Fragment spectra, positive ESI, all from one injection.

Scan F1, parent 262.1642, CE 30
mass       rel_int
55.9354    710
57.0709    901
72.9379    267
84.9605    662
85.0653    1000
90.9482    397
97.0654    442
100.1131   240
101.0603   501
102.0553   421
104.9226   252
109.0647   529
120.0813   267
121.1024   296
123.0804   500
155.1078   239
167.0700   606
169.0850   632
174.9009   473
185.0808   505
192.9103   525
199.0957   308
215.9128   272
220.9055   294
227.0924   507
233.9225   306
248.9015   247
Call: Composition C12H24NO5+; not identified further. (p = 0.93). RT 390 s.

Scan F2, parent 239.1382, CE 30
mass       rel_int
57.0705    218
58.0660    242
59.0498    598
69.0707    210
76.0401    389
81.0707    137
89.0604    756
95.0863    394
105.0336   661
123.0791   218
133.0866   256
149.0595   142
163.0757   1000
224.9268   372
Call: Peaks explained: 163.0757 C10H11O2+, 105.0336 C7H5O+, 59.0498 C3H7O+. Likely formula C12H15NO3 ([M+NH4]+, ion C12H19N2O3+). (p = 0.96). RT 395 s.
Candidates for C12H15NO3 [M+NH4]+, with the chance of each: Carbofuran, CNC(=O)Oc1cccc2c1OC(C)(C)C2: 0.35 | something else: 0.65

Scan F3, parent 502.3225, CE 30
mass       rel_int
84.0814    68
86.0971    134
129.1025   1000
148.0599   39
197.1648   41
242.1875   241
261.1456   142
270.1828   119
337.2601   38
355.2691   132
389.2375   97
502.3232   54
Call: Fragment formulas: 261.1456 C11H21N2O5+, 242.1875 C12H24N3O2+, 129.1025 C6H13N2O+. Likely formula C23H43N5O7 ([M+H]+, ion C23H44N5O7+). (p = 0.99). RT 397 s.

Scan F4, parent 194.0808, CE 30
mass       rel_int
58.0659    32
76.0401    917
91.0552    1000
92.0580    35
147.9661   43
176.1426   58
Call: [M+H]+ of C10H11NO3: Phenylacetylglycine, O=C(O)CNC(=O)Cc1ccccc1. (p = 0.93). RT 397 s.
Candidates for C10H11NO3 [M+H]+, with the chance of each: Phenylacetylglycine, O=C(O)CNC(=O)Cc1ccccc1: 0.93 | something else: 0.07

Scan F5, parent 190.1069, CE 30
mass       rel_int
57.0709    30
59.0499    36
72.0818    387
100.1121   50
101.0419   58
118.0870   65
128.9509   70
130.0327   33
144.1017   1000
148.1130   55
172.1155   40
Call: Composition C8H16NO4+; not identified further. (p = 1.00). RT 399 s.

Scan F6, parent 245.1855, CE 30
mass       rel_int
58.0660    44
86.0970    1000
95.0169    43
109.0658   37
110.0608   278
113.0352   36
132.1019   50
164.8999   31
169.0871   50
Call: Likely formula C12H24N2O3 ([M+H]+, ion C12H25N2O3+). Class: Carboxylic acids and derivatives. (p = 0.94). RT 405 s.
Candidates for C12H24N2O3 [M+H]+, with the chance of each: Isoleucylisoleucine, CCC(C)C(N)C(=O)NC(C(=O)O)C(C)CC: 0.06 | Leucylleucine, CC(C)CC(N)C(=O)NC(CC(C)C)C(=O)O: 0.05 | H-Leu-Ile-OH, CCC(C)C(NC(=O)C(N)CC(C)C)C(=O)O: 0.05 | H-Ile-Leu-OH, CCC(C)C(N)C(=O)NC(CC(C)C)C(=O)O: 0.04 | something else: 0.80

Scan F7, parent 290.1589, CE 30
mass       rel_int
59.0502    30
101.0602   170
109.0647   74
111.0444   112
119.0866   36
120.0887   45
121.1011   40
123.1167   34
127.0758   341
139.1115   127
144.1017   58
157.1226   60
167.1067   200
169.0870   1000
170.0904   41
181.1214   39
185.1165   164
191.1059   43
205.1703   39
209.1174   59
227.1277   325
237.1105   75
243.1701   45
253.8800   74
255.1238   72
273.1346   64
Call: Assigned ions: 169.0870 C9H13O3+, 127.0758 C7H11O2+. Likely formula C13H20O6 ([M+NH4]+, ion C13H24NO6+). (p = 0.91). RT 408 s.
Candidates for C13H20O6 [M+NH4]+, with the chance of each: 6,8-dioxotridecanedioic acid, O=C(O)CCCCC(=O)CC(=O)CCCCC(=O)O: 0.05 | CCC1CC(=O)OC(C)CC(=O)OC(C)CC(=O)O1: 0.03 | CC(C)(CC(=O)CC(=O)CC(C)(C)C(=O)O)C(=O)O (in silico): 0.03 | something else: 0.89

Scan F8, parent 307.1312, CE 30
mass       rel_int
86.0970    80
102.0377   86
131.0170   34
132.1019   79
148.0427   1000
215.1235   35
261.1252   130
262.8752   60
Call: Likely formula C12H22N2O5S ([M+H]+, ion C12H23N2O5S+). (p = 0.99). RT 409 s.

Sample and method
Organism or sample type: Homo sapiens
Acquired on: Agilent 6545 QTOF
Genotype: control (empty vector)
Extract: 80% methanol
Strain: MDA-MB-231
Material: breast cancer cells
Sample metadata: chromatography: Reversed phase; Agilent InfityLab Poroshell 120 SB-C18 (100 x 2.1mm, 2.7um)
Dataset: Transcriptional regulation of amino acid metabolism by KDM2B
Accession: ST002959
